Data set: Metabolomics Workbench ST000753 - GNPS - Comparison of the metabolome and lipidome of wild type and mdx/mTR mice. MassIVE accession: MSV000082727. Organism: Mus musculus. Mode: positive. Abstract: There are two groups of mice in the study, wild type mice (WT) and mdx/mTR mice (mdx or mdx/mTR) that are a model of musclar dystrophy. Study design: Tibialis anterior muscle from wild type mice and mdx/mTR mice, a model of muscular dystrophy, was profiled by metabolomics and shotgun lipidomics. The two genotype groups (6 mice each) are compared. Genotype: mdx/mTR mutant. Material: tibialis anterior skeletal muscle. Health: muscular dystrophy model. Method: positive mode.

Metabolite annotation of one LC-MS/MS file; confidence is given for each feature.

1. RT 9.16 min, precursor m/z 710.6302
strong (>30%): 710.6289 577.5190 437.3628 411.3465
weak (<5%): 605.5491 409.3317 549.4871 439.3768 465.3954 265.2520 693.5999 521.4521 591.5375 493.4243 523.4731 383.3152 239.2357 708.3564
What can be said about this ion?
[M+NH4]+ of TG 40:1, C43H80O6 (rule-based lipid annotation). Only the total of carbons and double bonds is known.
Assigned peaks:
- 409.3317 = C25H45O4+
- 411.3465 = C25H47O4+
- 437.3628 = C27H49O4+
- 439.3768 = C27H51O4+
- 549.4871 = C35H65O4+
- 577.5190 = C37H69O4+
- 605.5491 = C39H73O4+
- 710.6289 = C43H84NO6+ (precursor)

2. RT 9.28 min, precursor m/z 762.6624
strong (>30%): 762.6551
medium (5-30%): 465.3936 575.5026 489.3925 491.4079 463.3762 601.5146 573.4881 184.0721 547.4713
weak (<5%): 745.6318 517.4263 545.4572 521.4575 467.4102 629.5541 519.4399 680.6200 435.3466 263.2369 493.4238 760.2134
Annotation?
triacylglycerol; TG 44:3; C47H84O6; [M+NH4]+.
Assigned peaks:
- 263.2369 = C18H31O+
- 435.3466 = C27H47O4+
- 463.3762 = C29H51O4+
- 465.3936 = C29H53O4+
- 467.4102 = C29H55O4+
- 489.3925 = C31H53O4+
- 491.4079 = C31H55O4+
- 493.4238 = C31H57O4+
- 517.4263 = C33H57O4+
- 519.4399 = C33H59O4+
- 521.4575 = C33H61O4+
- 545.4572 = C35H61O4+
- 547.4713 = C35H63O4+
- 573.4881 = C37H65O4+
- 575.5026 = C37H67O4+
- 629.5541 = C44H71NO+•
- 680.6200 = C42H82NO5+
- 745.6318 = C47H85O6+
- 762.6551 = C47H88NO6+ (precursor)

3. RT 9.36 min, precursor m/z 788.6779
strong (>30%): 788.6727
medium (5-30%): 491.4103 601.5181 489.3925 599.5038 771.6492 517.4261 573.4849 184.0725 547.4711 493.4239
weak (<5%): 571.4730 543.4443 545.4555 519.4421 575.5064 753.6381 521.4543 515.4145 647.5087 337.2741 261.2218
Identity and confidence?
Level 3: TG 46:4 | C49H86O6 | [M+NH4]+.
Assigned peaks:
- 261.2218 = C18H29O+
- 337.2741 = C21H37O3+
- 489.3925 = C31H53O4+
- 491.4103 = C31H55O4+
- 493.4239 = C31H57O4+
- 517.4261 = C33H57O4+
- 519.4421 = C33H59O4+
- 521.4543 = C33H61O4+
- 545.4555 = C35H61O4+
- 547.4711 = C35H63O4+
- 571.4730 = C37H63O4+
- 573.4849 = C37H65O4+
- 575.5064 = C37H67O4+
- 599.5038 = C39H67O4+
- 601.5181 = C39H69O4+
- 753.6381 = C49H85O5+
- 771.6492 = C49H87O6+
- 788.6727 = C49H90NO6+ (precursor)

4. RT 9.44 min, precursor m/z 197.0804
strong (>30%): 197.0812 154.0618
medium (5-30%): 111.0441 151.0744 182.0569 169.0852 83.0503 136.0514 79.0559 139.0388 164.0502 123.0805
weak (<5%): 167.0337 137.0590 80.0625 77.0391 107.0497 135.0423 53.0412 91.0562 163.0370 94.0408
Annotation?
Ion formula C10H13O4+; adduct and structure open. Estimated probability 1.00.
Assigned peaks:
- 77.0391 = C6H5+
- 107.0497 = C7H7O+
- 111.0441 = C6H7O2+
- 123.0805 = C8H11O+
- 136.0514 = C8H8O2+•
- 137.0590 = C8H9O2+
- 139.0388 = C7H7O3+
- 151.0744 = C9H11O2+
- 154.0618 = C8H10O3+•
- 167.0337 = C8H7O4+
- 169.0852 = C9H13O3+
- 182.0569 = C9H10O4+•
- 197.0812 = C10H13O4+ (precursor)

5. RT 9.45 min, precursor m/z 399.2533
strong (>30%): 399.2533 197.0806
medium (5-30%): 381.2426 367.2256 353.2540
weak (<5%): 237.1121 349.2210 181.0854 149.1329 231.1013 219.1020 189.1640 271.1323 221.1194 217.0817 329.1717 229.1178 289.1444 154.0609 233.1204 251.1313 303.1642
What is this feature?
Ion formula C25H35O4+; adduct and structure open. Estimated probability 0.98.
Ranked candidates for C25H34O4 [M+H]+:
- COC1=C(OC)C(=O)C(CCCCCCCCCCc2ccccc2)=C(C)C1=O 47%
- none of these 53%
Assigned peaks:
- 149.1329 = C11H17+
- 181.0854 = C10H13O3+
- 189.1640 = C14H21+
- 197.0806 = C10H13O4+
- 219.1020 = C13H15O3+
- 231.1013 = C14H15O3+
- 237.1121 = C13H17O4+
- 271.1323 = C17H19O3+
- 289.1444 = C17H21O4+
- 367.2256 = C24H31O3+
- 381.2426 = C25H33O3+
- 399.2533 = C25H35O4+ (precursor)

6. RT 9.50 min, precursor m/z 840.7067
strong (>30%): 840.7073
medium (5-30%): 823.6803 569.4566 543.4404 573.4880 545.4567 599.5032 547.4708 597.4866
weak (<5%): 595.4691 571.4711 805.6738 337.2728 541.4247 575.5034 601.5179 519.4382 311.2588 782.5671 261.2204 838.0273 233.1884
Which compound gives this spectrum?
[M+NH4]+ of TG 50:6, C53H90O6 (rule-based lipid annotation).
Assigned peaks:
- 261.2204 = C18H29O+
- 311.2588 = C19H35O3+
- 337.2728 = C21H37O3+
- 519.4382 = C33H59O4+
- 541.4247 = C35H57O4+
- 543.4404 = C35H59O4+
- 545.4567 = C35H61O4+
- 547.4708 = C35H63O4+
- 569.4566 = C37H61O4+
- 571.4711 = C37H63O4+
- 573.4880 = C37H65O4+
- 575.5034 = C37H67O4+
- 595.4691 = C39H63O4+
- 597.4866 = C39H65O4+
- 599.5032 = C39H67O4+
- 601.5179 = C39H69O4+
- 805.6738 = C53H89O5+
- 823.6803 = C53H91O6+
- 840.7073 = C53H94NO6+ (precursor)

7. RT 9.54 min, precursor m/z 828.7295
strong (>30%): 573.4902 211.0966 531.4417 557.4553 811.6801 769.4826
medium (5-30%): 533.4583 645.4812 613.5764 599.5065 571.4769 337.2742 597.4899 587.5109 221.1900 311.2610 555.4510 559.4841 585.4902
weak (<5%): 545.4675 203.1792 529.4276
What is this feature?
Unassigned.

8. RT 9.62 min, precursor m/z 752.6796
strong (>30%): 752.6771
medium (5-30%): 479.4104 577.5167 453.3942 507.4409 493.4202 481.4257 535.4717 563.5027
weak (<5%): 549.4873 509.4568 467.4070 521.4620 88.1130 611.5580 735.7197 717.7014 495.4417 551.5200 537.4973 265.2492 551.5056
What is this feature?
[M+NH4]+ of TG 43:1, C46H86O6 (rule-based lipid annotation). Sum composition; the individual chains are not resolved.
Assigned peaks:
- 88.1130 = C5H14N+
- 453.3942 = C28H53O4+
- 467.4070 = C29H55O4+
- 479.4104 = C30H55O4+
- 481.4257 = C30H57O4+
- 495.4417 = C31H59O4+
- 507.4409 = C32H59O4+
- 509.4568 = C32H61O4+
- 535.4717 = C34H63O4+
- 549.4873 = C35H65O4+
- 563.5027 = C36H67O4+
- 577.5167 = C37H69O4+
- 611.5580 = C38H75O5+
- 752.6771 = C46H90NO6+ (precursor)

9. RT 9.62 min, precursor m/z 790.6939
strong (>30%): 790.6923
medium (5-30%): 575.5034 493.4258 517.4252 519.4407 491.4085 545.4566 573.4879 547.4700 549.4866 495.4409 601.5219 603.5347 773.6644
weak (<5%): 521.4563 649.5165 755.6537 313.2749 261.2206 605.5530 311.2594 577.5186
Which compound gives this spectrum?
Level 3: TG 46:3 | C49H88O6 | [M+NH4]+. Sum composition; the individual chains are not resolved.
Assigned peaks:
- 261.2206 = C18H29O+
- 311.2594 = C19H35O3+
- 313.2749 = C19H37O3+
- 491.4085 = C31H55O4+
- 493.4258 = C31H57O4+
- 495.4409 = C31H59O4+
- 517.4252 = C33H57O4+
- 519.4407 = C33H59O4+
- 521.4563 = C33H61O4+
- 545.4566 = C35H61O4+
- 547.4700 = C35H63O4+
- 549.4866 = C35H65O4+
- 573.4879 = C37H65O4+
- 575.5034 = C37H67O4+
- 577.5186 = C37H69O4+
- 601.5219 = C39H69O4+
- 603.5347 = C39H71O4+
- 605.5530 = C39H73O4+
- 755.6537 = C49H87O5+
- 773.6644 = C49H89O6+
- 790.6923 = C49H92NO6+ (precursor)

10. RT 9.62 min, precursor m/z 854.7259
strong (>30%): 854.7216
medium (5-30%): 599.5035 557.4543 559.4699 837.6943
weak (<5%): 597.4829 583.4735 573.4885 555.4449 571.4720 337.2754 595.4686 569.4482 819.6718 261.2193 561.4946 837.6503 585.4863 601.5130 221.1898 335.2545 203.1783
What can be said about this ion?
Lipid: TG 51:6 (C54H92O6, [M+NH4]+).
Assigned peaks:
- 203.1783 = C15H23+
- 221.1898 = C15H25O+
- 557.4543 = C36H61O4+
- 559.4699 = C36H63O4+
- 571.4720 = C37H63O4+
- 573.4885 = C37H65O4+
- 583.4735 = C38H63O4+
- 585.4863 = C38H65O4+
- 595.4686 = C39H63O4+
- 599.5035 = C39H67O4+
- 837.6943 = C54H93O6+
- 854.7216 = C54H96NO6+ (precursor)

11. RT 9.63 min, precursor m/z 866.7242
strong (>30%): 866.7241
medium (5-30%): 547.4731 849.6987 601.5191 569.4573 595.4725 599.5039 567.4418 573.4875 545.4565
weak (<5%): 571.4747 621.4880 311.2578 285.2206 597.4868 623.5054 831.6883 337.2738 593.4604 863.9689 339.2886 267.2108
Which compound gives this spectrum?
Level 3: TG 52:7 | C55H92O6 | [M+NH4]+. Sum composition; the individual chains are not resolved.
Assigned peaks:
- 267.2108 = C20H27+
- 285.2206 = C20H29O+
- 311.2578 = C19H35O3+
- 337.2738 = C21H37O3+
- 339.2886 = C21H39O3+
- 545.4565 = C35H61O4+
- 547.4731 = C35H63O4+
- 567.4418 = C37H59O4+
- 569.4573 = C37H61O4+
- 571.4747 = C37H63O4+
- 573.4875 = C37H65O4+
- 595.4725 = C39H63O4+
- 597.4868 = C39H65O4+
- 599.5039 = C39H67O4+
- 601.5191 = C39H69O4+
- 621.4880 = C41H65O4+
- 623.5054 = C41H67O4+
- 831.6883 = C55H91O5+
- 849.6987 = C55H93O6+
- 866.7241 = C55H96NO6+ (precursor)

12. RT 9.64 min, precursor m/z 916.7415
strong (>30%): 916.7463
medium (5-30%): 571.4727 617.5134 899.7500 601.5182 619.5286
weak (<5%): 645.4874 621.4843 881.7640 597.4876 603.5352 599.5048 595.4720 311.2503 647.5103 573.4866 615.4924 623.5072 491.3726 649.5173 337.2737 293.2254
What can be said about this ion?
[M+NH4]+ of TG 56:10, C59H94O6 (rule-based lipid annotation). Sum composition; the individual chains are not resolved.
Assigned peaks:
- 571.4727 = C37H63O4+
- 573.4866 = C37H65O4+
- 595.4720 = C39H63O4+
- 597.4876 = C39H65O4+
- 599.5048 = C39H67O4+
- 601.5182 = C39H69O4+
- 603.5352 = C39H71O4+
- 617.5134 = C39H69O5+
- 619.5286 = C39H71O5+
- 621.4843 = C41H65O4+
- 645.4874 = C43H65O4+
- 916.7463 = C59H98NO6+ (precursor)

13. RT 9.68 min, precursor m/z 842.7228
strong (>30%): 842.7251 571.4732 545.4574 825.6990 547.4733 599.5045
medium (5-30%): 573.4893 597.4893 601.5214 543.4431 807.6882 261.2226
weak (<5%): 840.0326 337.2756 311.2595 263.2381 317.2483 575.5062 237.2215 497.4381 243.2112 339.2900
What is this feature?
[M+NH4]+ of TG 50:5, C53H92O6 (rule-based lipid annotation).
Assigned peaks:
- 261.2226 = C18H29O+
- 263.2381 = C18H31O+
- 311.2595 = C19H35O3+
- 543.4431 = C35H59O4+
- 545.4574 = C35H61O4+
- 547.4733 = C35H63O4+
- 571.4732 = C37H63O4+
- 573.4893 = C37H65O4+
- 597.4893 = C39H65O4+
- 599.5045 = C39H67O4+
- 601.5214 = C39H69O4+
- 807.6882 = C53H91O5+
- 825.6990 = C53H93O6+
- 842.7251 = C53H96NO6+ (precursor)

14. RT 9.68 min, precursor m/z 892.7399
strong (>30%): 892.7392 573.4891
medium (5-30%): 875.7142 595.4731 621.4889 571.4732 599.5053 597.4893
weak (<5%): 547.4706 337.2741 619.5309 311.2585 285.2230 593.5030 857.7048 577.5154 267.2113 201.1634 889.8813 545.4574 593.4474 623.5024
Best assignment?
Ion formula C57H98NO6+; adduct and structure open. Likely class: Glycerolipids. Estimated probability 1.00.
Assigned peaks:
- 267.2113 = C20H27+
- 311.2585 = C19H35O3+
- 337.2741 = C21H37O3+
- 547.4706 = C35H63O4+
- 571.4732 = C37H63O4+
- 573.4891 = C37H65O4+
- 577.5154 = C37H69O4+
- 595.4731 = C39H63O4+
- 597.4893 = C39H65O4+
- 619.5309 = C39H71O5+
- 621.4889 = C41H65O4+
- 857.7048 = C57H93O5+
- 875.7142 = C57H95O6+
- 892.7392 = C57H98NO6+ (precursor)

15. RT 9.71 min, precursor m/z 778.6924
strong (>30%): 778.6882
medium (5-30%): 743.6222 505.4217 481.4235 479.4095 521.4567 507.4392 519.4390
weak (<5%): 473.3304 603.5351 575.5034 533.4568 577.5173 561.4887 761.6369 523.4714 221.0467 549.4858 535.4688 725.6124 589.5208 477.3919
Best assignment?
[M+NH4]+ of TG 45:2, C48H88O6 (rule-based lipid annotation). Only the total of carbons and double bonds is known.
Assigned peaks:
- 477.3919 = C30H53O4+
- 479.4095 = C30H55O4+
- 481.4235 = C30H57O4+
- 505.4217 = C32H57O4+
- 507.4392 = C32H59O4+
- 519.4390 = C33H59O4+
- 521.4567 = C33H61O4+
- 523.4714 = C33H63O4+
- 533.4568 = C34H61O4+
- 535.4688 = C34H63O4+
- 549.4858 = C35H65O4+
- 561.4887 = C36H65O4+
- 575.5034 = C37H67O4+
- 577.5173 = C37H69O4+
- 589.5208 = C38H69O4+
- 603.5351 = C39H71O4+
- 778.6882 = C48H92NO6+ (precursor)

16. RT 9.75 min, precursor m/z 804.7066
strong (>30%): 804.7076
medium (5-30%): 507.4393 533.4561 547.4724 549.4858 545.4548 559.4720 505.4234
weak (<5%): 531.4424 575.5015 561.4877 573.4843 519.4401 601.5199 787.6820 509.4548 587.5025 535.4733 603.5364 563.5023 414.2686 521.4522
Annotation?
[M+NH4]+ of TG 47:3, C50H90O6 (rule-based lipid annotation).
Assigned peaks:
- 505.4234 = C32H57O4+
- 507.4393 = C32H59O4+
- 509.4548 = C32H61O4+
- 519.4401 = C33H59O4+
- 531.4424 = C34H59O4+
- 533.4561 = C34H61O4+
- 535.4733 = C34H63O4+
- 545.4548 = C35H61O4+
- 547.4724 = C35H63O4+
- 549.4858 = C35H65O4+
- 559.4720 = C36H63O4+
- 561.4877 = C36H65O4+
- 563.5023 = C36H67O4+
- 573.4843 = C37H65O4+
- 575.5015 = C37H67O4+
- 587.5025 = C38H67O4+
- 601.5199 = C39H69O4+
- 603.5364 = C39H71O4+
- 787.6820 = C50H91O6+
- 804.7076 = C50H94NO6+ (precursor)

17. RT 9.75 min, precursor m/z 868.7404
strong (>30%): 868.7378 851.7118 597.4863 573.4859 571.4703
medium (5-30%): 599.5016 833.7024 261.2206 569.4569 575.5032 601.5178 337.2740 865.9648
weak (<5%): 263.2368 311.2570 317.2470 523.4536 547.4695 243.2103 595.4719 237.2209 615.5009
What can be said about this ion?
Level 3: TG 52:6 | C55H94O6 | [M+NH4]+.
Assigned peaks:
- 261.2206 = C18H29O+
- 263.2368 = C18H31O+
- 311.2570 = C19H35O3+
- 317.2470 = C21H33O2+
- 337.2740 = C21H37O3+
- 569.4569 = C37H61O4+
- 571.4703 = C37H63O4+
- 573.4859 = C37H65O4+
- 575.5032 = C37H67O4+
- 597.4863 = C39H65O4+
- 599.5016 = C39H67O4+
- 601.5178 = C39H69O4+
- 833.7024 = C55H93O5+
- 851.7118 = C55H95O6+
- 868.7378 = C55H98NO6+ (precursor)

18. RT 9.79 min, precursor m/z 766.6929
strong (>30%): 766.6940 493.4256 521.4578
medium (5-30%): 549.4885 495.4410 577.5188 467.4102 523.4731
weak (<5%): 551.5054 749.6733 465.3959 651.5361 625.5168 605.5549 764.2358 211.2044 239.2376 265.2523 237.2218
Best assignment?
Level 3: TG 44:1 | C47H88O6 | [M+NH4]+. Sum composition; the individual chains are not resolved.
Assigned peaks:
- 467.4102 = C29H55O4+
- 493.4256 = C31H57O4+
- 495.4410 = C31H59O4+
- 521.4578 = C33H61O4+
- 523.4731 = C33H63O4+
- 549.4885 = C35H65O4+
- 551.5054 = C35H67O4+
- 577.5188 = C37H69O4+
- 766.6940 = C47H92NO6+ (precursor)

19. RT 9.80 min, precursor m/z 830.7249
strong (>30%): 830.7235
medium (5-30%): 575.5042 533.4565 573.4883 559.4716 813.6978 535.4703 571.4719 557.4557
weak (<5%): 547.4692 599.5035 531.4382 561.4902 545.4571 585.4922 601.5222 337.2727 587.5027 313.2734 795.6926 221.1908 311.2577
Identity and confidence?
Lipid: TG 49:4 (C52H92O6, [M+NH4]+). Sum composition; the individual chains are not resolved.
Assigned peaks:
- 221.1908 = C15H25O+
- 311.2577 = C19H35O3+
- 313.2734 = C19H37O3+
- 337.2727 = C21H37O3+
- 531.4382 = C34H59O4+
- 533.4565 = C34H61O4+
- 535.4703 = C34H63O4+
- 545.4571 = C35H61O4+
- 547.4692 = C35H63O4+
- 557.4557 = C36H61O4+
- 559.4716 = C36H63O4+
- 561.4902 = C36H65O4+
- 571.4719 = C37H63O4+
- 573.4883 = C37H65O4+
- 575.5042 = C37H67O4+
- 587.5027 = C38H67O4+
- 599.5035 = C39H67O4+
- 601.5222 = C39H69O4+
- 813.6978 = C52H93O6+
- 830.7235 = C52H96NO6+ (precursor)

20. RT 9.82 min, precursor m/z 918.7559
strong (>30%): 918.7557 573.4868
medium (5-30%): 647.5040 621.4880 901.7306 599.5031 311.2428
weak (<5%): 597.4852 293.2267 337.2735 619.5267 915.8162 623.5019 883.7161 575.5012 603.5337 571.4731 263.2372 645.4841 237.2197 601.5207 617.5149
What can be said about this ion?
Level 3: TG 56:9 | C59H96O6 | [M+NH4]+.
Assigned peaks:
- 293.2267 = C22H29+
- 337.2735 = C21H37O3+
- 573.4868 = C37H65O4+
- 597.4852 = C39H65O4+
- 599.5031 = C39H67O4+
- 619.5267 = C39H71O5+
- 621.4880 = C41H65O4+
- 647.5040 = C43H67O4+
- 901.7306 = C59H97O6+
- 918.7557 = C59H100NO6+ (precursor)
